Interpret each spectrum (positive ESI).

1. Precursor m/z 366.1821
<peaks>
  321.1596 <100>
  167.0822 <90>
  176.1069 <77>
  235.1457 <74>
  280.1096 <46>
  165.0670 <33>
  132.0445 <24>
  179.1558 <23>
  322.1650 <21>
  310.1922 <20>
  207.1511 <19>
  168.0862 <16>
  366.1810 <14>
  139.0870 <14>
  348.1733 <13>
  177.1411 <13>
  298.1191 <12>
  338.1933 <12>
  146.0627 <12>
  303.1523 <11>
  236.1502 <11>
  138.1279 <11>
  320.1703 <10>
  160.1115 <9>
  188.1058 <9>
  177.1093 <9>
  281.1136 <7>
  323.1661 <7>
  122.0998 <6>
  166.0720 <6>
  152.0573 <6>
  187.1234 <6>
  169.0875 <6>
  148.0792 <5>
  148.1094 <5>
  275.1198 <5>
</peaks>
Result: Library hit: Brevianamide A; C21H23N3O3; [M+H]+; CC1(C)C2CC34CCCN3C(=O)C2(CC12Nc1ccccc1C2=O)NC4=O. Retention 208 s.
Peak assignments: 132.0445 C8H6NO+; 138.1279 C9H16N+; 139.0870 C7H11N2O+; 165.0670 C8H9N2O2+; 167.0822 C8H11N2O2+; 176.1069 C11H14NO+; 179.1558 C11H19N2+; 207.1511 C12H19N2O+; 235.1457 C13H19N2O2+; 280.1096 C16H14N3O2+ (loss of C5H10O); 298.1191 C16H16N3O3+ (loss of C5H8); 303.1523 C20H19N2O+ (loss of CH5NO2); 310.1922 C19H24N3O+ (loss of C2O2); 321.1596 C20H21N2O2+ (loss of CH3NO); 348.1733 C21H22N3O2+ (loss of H2O); 366.1810 C21H24N3O3+ (precursor)

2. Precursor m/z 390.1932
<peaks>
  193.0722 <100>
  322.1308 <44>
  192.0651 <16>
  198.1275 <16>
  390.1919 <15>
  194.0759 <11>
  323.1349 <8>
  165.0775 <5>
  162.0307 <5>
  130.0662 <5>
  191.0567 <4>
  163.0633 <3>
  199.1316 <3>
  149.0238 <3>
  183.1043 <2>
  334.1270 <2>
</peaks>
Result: Putatively Roquefortine C (C22H23N5O2, [M+H]+): C=CC(C)(C)C12CC3C(=O)NC(=Cc4c[nH]cn4)C(=O)N3C1Nc1ccccc12. Belongs to Organoheterocyclic compounds > Indoles and derivatives. Retention 212 s.
Peak assignments: 130.0662 C9H8N+; 162.0307 C7H4N3O2+; 165.0775 C7H9N4O+; 191.0567 C8H7N4O2+; 192.0651 C8H8N4O2+•; 193.0722 C8H9N4O2+; 198.1275 C14H16N+; 322.1308 C17H16N5O2+ (loss of C5H8); 390.1919 C22H24N5O2+ (precursor)

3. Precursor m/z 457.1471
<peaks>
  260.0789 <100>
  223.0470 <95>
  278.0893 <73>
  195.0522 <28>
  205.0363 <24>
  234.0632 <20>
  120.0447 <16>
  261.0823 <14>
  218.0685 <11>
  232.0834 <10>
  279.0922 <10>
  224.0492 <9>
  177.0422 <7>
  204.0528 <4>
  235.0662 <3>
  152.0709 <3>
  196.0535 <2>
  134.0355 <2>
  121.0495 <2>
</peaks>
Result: Likely formula C20H20N6O7 ([M+H]+, ion C20H21N6O7+). Class: Pteridines and derivatives. Confidence 0.99. Retention 214 s.
Chance of each structure for C20H20N6O7 [M+H]+: Terrelumamide A, COC(=O)c1ccccc1NC(=O)C(NC(=O)c1cnc2c(n1)c(O)nc(=O)n2C)C(C)O 45%; Isoterrelumamide A, COC(=O)c1ccccc1NC(=O)C(NC(=O)c1cnc2nc(O)n(C)c(=O)c2n1)C(C)O 15%; something else 40%
Peak assignments: 120.0447 C7H6NO+; 177.0422 C7H5N4O2+; 204.0528 C8H6N5O2+; 223.0470 C8H7N4O4+; 278.0893 C11H12N5O4+

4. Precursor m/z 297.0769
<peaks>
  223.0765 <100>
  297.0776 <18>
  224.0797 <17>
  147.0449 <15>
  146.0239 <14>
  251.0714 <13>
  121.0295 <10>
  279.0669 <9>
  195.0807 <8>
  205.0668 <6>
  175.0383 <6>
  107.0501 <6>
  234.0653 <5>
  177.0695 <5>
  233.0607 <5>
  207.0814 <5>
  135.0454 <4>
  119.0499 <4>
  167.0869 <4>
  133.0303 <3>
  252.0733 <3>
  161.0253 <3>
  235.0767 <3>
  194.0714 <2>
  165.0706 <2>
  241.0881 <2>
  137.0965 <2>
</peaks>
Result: C17H12O5, [M+H]+, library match (level 2). SMILES O=C1OC(=Cc2ccc(O)cc2)C(=O)C1c1ccc(O)cc1. Retention 214 s.
Peak assignments: 107.0501 C7H7O+; 119.0499 C8H7O+; 121.0295 C7H5O2+; 135.0454 C8H7O2+; 147.0449 C9H7O2+ coumaroyl acylium; 161.0253 C9H5O3+; 165.0706 C13H9+; 167.0869 C13H11+; 177.0695 C14H9+; 195.0807 C14H11O+; 205.0668 C15H9O+ (loss of C2H4O4); 207.0814 C15H11O+ (loss of C2H2O4); 223.0765 C15H11O2+ (loss of C2H2O3); 233.0607 C16H9O2+ (loss of CH2O2 + H2O); 235.0767 C16H11O2+ (loss of CH2O3); 251.0714 C16H11O3+ (loss of CH2O2); 279.0669 C17H11O4+ (loss of H2O); 297.0776 C17H13O5+ (precursor)

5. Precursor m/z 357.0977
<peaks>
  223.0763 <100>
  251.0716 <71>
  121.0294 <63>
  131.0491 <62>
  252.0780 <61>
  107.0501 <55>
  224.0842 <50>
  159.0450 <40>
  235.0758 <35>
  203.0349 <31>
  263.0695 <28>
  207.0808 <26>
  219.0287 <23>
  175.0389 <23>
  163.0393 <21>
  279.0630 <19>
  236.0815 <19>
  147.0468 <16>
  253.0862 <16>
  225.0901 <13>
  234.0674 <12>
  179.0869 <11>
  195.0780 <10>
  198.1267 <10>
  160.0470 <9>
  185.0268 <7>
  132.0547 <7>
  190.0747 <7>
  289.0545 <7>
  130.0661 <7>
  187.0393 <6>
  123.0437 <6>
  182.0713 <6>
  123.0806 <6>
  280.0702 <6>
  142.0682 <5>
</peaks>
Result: [M+H]+, C19H16O7, c1cc(CC2(C(=O)OC)OC(=O)C(O)=C2c2ccc(O)cc2)ccc1O, Butyrolactone II [level 2] Alternative with the same formula: COC(=O)C1(Cc2ccc(O)cc2)OC(=O)C(=O)C1c1ccc(O)cc1. Retention 215 s.
Peak assignments: 107.0501 C7H7O+; 121.0294 C7H5O2+; 131.0491 C9H7O+; 159.0450 C10H7O2+; 163.0393 C9H7O3+; 175.0389 C10H7O3+; 187.0393 C11H7O3+; 203.0349 C11H7O4+; 207.0808 C15H11O+; 219.0287 C11H7O5+; 223.0763 C15H11O2+; 224.0842 C15H12O2+•; 234.0674 C16H10O2+•; 235.0758 C16H11O2+; 251.0716 C16H11O3+; 252.0780 C16H12O3+•

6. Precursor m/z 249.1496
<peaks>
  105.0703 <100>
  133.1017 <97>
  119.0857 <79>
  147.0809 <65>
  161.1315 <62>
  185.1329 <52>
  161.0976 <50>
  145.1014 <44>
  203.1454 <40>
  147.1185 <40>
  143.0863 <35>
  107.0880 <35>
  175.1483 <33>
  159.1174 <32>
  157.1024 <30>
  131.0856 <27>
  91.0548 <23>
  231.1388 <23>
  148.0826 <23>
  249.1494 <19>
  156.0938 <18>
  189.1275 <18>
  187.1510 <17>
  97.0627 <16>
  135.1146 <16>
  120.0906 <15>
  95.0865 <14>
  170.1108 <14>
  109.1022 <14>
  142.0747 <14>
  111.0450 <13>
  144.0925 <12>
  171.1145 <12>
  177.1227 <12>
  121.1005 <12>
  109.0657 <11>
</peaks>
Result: Likely formula C15H20O3 ([M+H]+, ion C15H21O3+). Class: Prenol lipids. Confidence 0.93. Retention 217 s.
Chance of each structure: Quadrone, CC1(C)CC23C4COC(=O)C2CCC1C3CC4=O as [M+H]+ 11%; gamma-lactone-2-keto[5.5.5.5]fenestrane, CC1(C)CC2(C)CC(=O)C3OC(=O)C4CCC1C432 as [M+H]+ 10%; CCC=CC=CC1(C)OC(CC(CO)OC)=CC1=O as [M+H-H2O]+ 4%; something else 75%
Peak assignments: 91.0548 C7H7+; 95.0865 C7H11+; 105.0703 C8H9+; 109.0657 C7H9O+; 109.1022 C8H13+; 111.0450 C6H7O2+; 119.0857 C9H11+; 131.0856 C10H11+; 133.1017 C10H13+; 143.0863 C11H11+; 145.1014 C11H13+; 147.0809 C10H11O+; 147.1185 C11H15+; 156.0938 C12H12+•; 157.1024 C12H13+ (loss of C3H8O3); 159.1174 C12H15+ (loss of C3H6O3); 161.0976 C11H13O+ (loss of C4H8O2); 170.1108 C13H14+•; 175.1483 C13H19+ (loss of C2H2O3); 185.1329 C14H17+ (loss of CH2O2 + H2O); 189.1275 C13H17O+ (loss of C2H4O2); 203.1454 C14H19O+ (loss of CH2O2); 231.1388 C15H19O2+ (loss of H2O); 249.1494 C15H21O3+ (precursor)

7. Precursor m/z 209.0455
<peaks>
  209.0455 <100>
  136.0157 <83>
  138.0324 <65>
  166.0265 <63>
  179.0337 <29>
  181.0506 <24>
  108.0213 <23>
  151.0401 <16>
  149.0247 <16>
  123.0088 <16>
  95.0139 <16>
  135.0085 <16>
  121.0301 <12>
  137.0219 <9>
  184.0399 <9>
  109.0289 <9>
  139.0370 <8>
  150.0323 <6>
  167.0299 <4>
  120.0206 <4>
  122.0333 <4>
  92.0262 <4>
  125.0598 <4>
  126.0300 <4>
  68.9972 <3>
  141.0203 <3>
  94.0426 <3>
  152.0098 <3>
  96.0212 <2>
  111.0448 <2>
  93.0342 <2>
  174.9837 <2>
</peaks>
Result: The ion is C10H9O5+. Confidence 1.00. Retention 225 s.
Peak assignments: 95.0139 C5H3O2+; 108.0213 C6H4O2+•; 109.0289 C6H5O2+; 121.0301 C7H5O2+ (loss of C3H4O3); 125.0598 C7H9O2+ (loss of C3O3); 136.0157 C7H4O3+•; 138.0324 C7H6O3+•; 149.0247 C8H5O3+ (loss of C2H4O2); 151.0401 C8H7O3+ (loss of C2H2O2); 166.0265 C8H6O4+•; 179.0337 C9H7O4+ (loss of CH2O); 181.0506 C9H9O4+ (loss of CO); 209.0455 C10H9O5+ (precursor)

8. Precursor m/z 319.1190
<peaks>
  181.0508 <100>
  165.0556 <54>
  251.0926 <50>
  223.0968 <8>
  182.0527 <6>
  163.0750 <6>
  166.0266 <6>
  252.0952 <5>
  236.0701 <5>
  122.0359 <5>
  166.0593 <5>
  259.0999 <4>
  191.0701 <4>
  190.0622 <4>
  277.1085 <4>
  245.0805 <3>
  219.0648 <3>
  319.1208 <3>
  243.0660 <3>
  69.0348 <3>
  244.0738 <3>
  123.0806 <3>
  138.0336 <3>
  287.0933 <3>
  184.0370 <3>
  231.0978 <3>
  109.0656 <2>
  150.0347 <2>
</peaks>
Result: Level 2: Dechlorogriseofulvin | C17H18O6 | [M+H]+ | COC1=CC(=O)CC(C)C12Oc1cc(OC)cc(OC)c1C2=O. Belongs to Organoheterocyclic compounds > Benzofurans. Retention 227 s.
Peak assignments: 109.0656 C7H9O+; 165.0556 C9H9O3+; 181.0508 C9H9O4+; 191.0701 C11H11O3+; 219.0648 C12H11O4+; 223.0968 C12H15O4+ (loss of C5H4O2); 243.0660 C14H11O4+ (loss of C3H8O2); 245.0805 C14H13O4+ (loss of C3H6O2); 251.0926 C13H15O5+ (loss of C4H4O); 277.1085 C15H17O5+ (loss of C2H2O); 287.0933 C16H15O5+ (loss of CH4O); 319.1208 C17H19O6+ (precursor)

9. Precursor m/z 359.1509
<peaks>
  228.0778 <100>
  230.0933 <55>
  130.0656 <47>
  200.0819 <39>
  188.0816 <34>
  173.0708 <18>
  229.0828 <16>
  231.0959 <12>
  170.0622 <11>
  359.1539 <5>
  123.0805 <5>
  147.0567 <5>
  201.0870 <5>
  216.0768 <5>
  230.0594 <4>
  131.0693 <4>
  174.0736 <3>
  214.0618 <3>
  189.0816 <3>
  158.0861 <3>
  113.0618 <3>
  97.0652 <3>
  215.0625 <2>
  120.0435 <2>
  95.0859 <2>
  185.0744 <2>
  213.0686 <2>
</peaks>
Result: Likely formula C21H18N4O2 ([M+H]+, ion C21H19N4O2+). Confidence 0.98. Retention 231 s.
Chance of each structure for C21H18N4O2 [M+H]+: Fumiquinazoline F, CC1N=C(O)C(Cc2c[nH]c3ccccc23)n2c1nc1ccccc1c2=O 30%; CC1C(=O)NC(Cc2c[nH]c3ccccc23)c2nc3ccccc3c(=O)n21 5%; CC1NC(=O)C(Cn2ccc3ccccc32)n2c1nc1ccccc1c2=O 4%; CN1Cc2nc3ccccc3c(=O)n2C(Cc2c[nH]c3ccccc23)C1=O (in silico) 3%; something else 58%
Peak assignments: 123.0805 C8H11O+; 130.0656 C9H8N+; 147.0567 C8H7N2O+; 173.0708 C10H9N2O+; 188.0816 C10H10N3O+; 200.0819 C11H10N3O+; 216.0768 C11H10N3O2+; 228.0778 C12H10N3O2+; 230.0933 C12H12N3O2+; 359.1539 C21H19N4O2+ (precursor)

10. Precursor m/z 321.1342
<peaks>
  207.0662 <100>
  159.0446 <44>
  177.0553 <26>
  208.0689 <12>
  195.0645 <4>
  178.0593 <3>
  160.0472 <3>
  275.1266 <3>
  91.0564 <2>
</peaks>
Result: [M+H]+, C17H20O6, O=C1OCc2c(C)c(OC)c(CC=C(C)CCC(=O)O)c(O)c21, mycophenolic acid [level 2]. Retention 240 s.
Peak assignments: 159.0446 C10H7O2+; 177.0553 C10H9O3+; 207.0662 C11H11O4+

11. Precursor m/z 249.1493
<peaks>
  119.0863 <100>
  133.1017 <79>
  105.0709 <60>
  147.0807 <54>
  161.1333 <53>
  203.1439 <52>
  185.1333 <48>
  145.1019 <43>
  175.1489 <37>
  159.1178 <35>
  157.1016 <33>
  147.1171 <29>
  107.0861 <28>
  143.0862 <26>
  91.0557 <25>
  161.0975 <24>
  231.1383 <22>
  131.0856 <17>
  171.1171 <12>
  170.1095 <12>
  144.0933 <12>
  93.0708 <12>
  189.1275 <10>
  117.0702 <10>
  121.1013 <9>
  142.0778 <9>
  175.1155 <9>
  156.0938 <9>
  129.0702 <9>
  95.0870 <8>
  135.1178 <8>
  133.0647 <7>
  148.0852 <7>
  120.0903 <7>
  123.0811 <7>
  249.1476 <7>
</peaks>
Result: The ion is C15H21O3+. Class: Prenol lipids. Confidence 1.00. Retention 246 s.
Peak assignments: 91.0557 C7H7+; 93.0708 C7H9+; 95.0870 C7H11+; 105.0709 C8H9+; 107.0861 C8H11+; 117.0702 C9H9+; 119.0863 C9H11+; 121.1013 C9H13+; 123.0811 C8H11O+; 129.0702 C10H9+; 131.0856 C10H11+; 133.0647 C9H9O+; 133.1017 C10H13+; 135.1178 C10H15+; 143.0862 C11H11+; 144.0933 C11H12+•; 145.1019 C11H13+; 147.0807 C10H11O+; 147.1171 C11H15+; 157.1016 C12H13+ (loss of C3H8O3); 159.1178 C12H15+ (loss of C3H6O3); 161.0975 C11H13O+ (loss of C4H8O2); 161.1333 C12H17+ (loss of C3H4O3); 170.1095 C13H14+•; 171.1171 C13H15+ (loss of C2H6O3); 175.1489 C13H19+ (loss of C2H2O3); 185.1333 C14H17+ (loss of CH2O2 + H2O); 189.1275 C13H17O+ (loss of C2H4O2); 203.1439 C14H19O+ (loss of CH2O2); 231.1383 C15H19O2+ (loss of H2O); 249.1476 C15H21O3+ (precursor)

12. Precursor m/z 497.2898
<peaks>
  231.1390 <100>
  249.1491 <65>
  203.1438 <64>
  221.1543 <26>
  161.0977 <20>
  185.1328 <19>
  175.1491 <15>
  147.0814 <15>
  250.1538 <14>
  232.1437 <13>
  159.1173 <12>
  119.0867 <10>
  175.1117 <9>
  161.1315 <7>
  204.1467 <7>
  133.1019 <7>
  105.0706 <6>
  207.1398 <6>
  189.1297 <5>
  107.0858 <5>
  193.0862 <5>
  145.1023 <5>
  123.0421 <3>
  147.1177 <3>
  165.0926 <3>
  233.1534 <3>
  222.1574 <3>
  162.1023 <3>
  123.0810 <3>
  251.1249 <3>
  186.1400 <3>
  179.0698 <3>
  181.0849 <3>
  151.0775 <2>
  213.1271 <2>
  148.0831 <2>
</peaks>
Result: The ion is C30H41O6+. Confidence 0.97. Retention 246 s.
Peak assignments: 105.0706 C8H9+; 107.0858 C8H11+; 119.0867 C9H11+; 133.1019 C10H13+; 145.1023 C11H13+; 147.0814 C10H11O+; 159.1173 C12H15+; 161.0977 C11H13O+; 175.1117 C12H15O+; 175.1491 C13H19+; 185.1328 C14H17+; 193.0862 C11H13O3+; 203.1438 C14H19O+; 207.1398 C13H19O2+; 221.1543 C14H21O2+; 231.1390 C15H19O2+; 249.1491 C15H21O3+

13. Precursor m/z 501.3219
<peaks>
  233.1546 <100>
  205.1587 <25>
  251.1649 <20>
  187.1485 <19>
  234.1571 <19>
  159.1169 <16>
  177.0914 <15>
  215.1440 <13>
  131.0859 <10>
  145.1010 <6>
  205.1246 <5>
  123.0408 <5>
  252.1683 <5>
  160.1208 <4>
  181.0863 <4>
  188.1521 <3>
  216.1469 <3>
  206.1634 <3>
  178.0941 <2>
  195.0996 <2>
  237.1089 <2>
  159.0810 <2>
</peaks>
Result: The ion is C30H45O6+. Confidence 1.00. Retention 250 s.
Peak assignments: 131.0859 C10H11+; 145.1010 C11H13+; 159.1169 C12H15+; 177.0914 C11H13O2+; 187.1485 C14H19+; 205.1246 C13H17O2+; 205.1587 C14H21O+; 215.1440 C15H19O+; 233.1546 C15H21O2+; 251.1649 C15H23O3+

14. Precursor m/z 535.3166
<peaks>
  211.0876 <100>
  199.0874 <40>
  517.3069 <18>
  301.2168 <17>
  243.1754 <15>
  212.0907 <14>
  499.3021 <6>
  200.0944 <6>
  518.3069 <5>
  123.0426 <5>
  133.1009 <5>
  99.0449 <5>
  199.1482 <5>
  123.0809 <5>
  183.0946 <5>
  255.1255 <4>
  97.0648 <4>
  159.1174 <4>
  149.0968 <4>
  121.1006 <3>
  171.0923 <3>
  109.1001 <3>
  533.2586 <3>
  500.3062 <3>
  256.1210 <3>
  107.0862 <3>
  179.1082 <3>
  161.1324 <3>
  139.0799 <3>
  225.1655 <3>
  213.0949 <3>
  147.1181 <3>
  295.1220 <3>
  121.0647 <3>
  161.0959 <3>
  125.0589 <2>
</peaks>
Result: Level 3: related to the [M+H]+ ion of Teraspiridole D 130092, CC(=O)OC1CC2C(C)(C)OC(=O)CCC2(C)C2CCC3(C)OC4(CC3C12C)c1ccccc1N1C(=O)C2(CC2)NC14, with -C2H2O (-42.0106 Da). Likely C32H42N2O5, observed as [M+H]+. The link is tentative. Retention 251 s.
Peak assignments: 107.0862 C8H11+; 133.1009 C10H13+; 147.1181 C11H15+; 159.1174 C12H15+; 161.1324 C12H17+; 171.0923 C11H11N2+; 199.0874 C12H11N2O+; 199.1482 C15H19+; 211.0876 C13H11N2O+; 225.1655 C17H21+; 243.1754 C17H23O+; 301.2168 C20H29O2+; 517.3069 C32H41N2O4+ (loss of H2O)

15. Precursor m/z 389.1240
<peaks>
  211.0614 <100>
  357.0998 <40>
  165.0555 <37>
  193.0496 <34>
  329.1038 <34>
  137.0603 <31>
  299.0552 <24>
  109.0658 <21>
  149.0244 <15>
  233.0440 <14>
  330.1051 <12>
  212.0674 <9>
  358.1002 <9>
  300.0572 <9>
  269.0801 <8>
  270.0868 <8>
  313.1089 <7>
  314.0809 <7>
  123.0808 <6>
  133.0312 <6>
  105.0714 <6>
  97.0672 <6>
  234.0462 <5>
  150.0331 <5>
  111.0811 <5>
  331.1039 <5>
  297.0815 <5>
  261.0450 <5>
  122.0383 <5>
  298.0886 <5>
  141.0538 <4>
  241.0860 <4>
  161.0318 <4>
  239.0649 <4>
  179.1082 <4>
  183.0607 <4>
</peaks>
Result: Formula C20H20O8, ion [M+H]+. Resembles 3-O-methylfunicone (CC=Cc1occ(C(=O)c2c(OC)cc(OC)cc2C(=O)OC)c(=O)c1OC) but not peak for peak; possibly an isomer. Retention 253 s.
Peak assignments: 109.0658 C7H9O+; 165.0555 C9H9O3+; 193.0496 C10H9O4+; 211.0614 C10H11O5+; 233.0440 C12H9O5+; 241.0860 C15H13O3+; 299.0552 C16H11O6+ (loss of C4H10O2); 313.1089 C18H17O5+ (loss of C2H4O3); 329.1038 C18H17O6+ (loss of C2H4O2); 357.0998 C19H17O7+ (loss of CH4O)

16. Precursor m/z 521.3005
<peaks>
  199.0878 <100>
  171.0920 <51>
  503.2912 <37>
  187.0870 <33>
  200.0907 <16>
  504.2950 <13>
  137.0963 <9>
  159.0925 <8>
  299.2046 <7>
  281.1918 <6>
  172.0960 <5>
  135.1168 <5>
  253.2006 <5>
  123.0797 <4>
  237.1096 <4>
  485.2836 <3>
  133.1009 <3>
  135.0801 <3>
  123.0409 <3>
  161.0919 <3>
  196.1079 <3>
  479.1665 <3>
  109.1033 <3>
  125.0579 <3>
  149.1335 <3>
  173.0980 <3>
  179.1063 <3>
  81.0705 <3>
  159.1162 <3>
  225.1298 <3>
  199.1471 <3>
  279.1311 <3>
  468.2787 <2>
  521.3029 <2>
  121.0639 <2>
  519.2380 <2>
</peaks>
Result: Likely formula C31H40N2O5 ([M+H]+, ion C31H41N2O5+). Class: Naphthofurans. Confidence 0.96. Retention 257 s.
Chance of each structure for C31H40N2O5 [M+H]+: CC1NC2N(C1=O)c1ccccc1C21CC2C(C)(CCC3C4(C)C=CC(=O)OC(C)(C)C4CC(O)C23C)O1 (in silico) 15%; something else 85%
Peak assignments: 135.1168 C10H15+; 137.0963 C9H13O+; 159.0925 C10H11N2+; 171.0920 C11H11N2+; 187.0870 C11H11N2O+; 199.0878 C12H11N2O+; 281.1918 C20H25O+; 503.2912 C31H39N2O4+ (loss of H2O)

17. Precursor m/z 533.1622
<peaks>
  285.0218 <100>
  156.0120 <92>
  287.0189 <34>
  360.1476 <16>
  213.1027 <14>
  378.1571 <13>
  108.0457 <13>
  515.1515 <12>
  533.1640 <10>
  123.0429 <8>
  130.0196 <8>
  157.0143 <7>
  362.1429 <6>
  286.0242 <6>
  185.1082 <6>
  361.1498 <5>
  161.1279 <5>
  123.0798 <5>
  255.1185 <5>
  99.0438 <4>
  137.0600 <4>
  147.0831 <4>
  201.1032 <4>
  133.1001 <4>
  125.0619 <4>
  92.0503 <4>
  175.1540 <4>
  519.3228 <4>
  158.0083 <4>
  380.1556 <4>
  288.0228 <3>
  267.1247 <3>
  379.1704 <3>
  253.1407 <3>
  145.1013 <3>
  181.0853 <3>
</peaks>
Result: C24H19F2N10O3+ fits the precursor and fragments; [M+H]+ of C24H18F2N10O3. Structure not assigned. Retention 257 s.
Peak assignments: 99.0438 C5H7O2+; 360.1476 C20H18N5O2+; 515.1515 C24H17F2N10O2+ (loss of H2O); 533.1640 C24H19F2N10O3+ (precursor)

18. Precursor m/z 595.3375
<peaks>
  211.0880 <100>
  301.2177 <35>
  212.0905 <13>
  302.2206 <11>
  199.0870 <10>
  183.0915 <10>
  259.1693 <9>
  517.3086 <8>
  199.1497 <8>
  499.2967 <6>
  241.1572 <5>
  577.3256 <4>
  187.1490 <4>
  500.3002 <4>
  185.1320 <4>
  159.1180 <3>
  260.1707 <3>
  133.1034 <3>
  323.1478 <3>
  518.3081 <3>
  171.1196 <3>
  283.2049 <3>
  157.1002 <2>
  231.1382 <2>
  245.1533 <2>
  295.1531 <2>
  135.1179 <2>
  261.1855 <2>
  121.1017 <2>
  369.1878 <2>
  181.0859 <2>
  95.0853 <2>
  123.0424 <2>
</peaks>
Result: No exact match. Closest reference: Teraspiridole D 130092, CC(=O)OC1CC2C(C)(C)OC(=O)CCC2(C)C2CCC3(C)OC4(CC3C12C)c1ccccc1N1C(=O)C2(CC2)NC14 ([M+H]+ 577.3272), shifted by +18.0106 (+H2O). Ion formula C34H47N2O7+. The link is tentative. Retention 259 s.
Peak assignments: 121.1017 C9H13+; 135.1179 C10H15+; 159.1180 C12H15+; 183.0915 C12H11N2+; 187.1490 C14H19+; 199.0870 C12H11N2O+; 199.1497 C15H19+; 211.0880 C13H11N2O+; 259.1693 C17H23O2+; 261.1855 C17H25O2+; 301.2177 C20H29O2+; 499.2967 C32H39N2O3+ (loss of C2H8O4); 500.3002 C29H42NO6+ (loss of C5H5NO); 517.3086 C32H41N2O4+ (loss of C2H6O3)

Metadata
Instrument: impact HD
Preparation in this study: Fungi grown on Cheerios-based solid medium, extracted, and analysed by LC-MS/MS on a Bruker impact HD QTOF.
This injection: material: fungal culture extract; medium: Cheerios-based medium; run type: medium control
Study: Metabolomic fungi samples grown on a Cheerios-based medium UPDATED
Keywords: Metabolomic, fungi, Microbes, Cheerios
MassIVE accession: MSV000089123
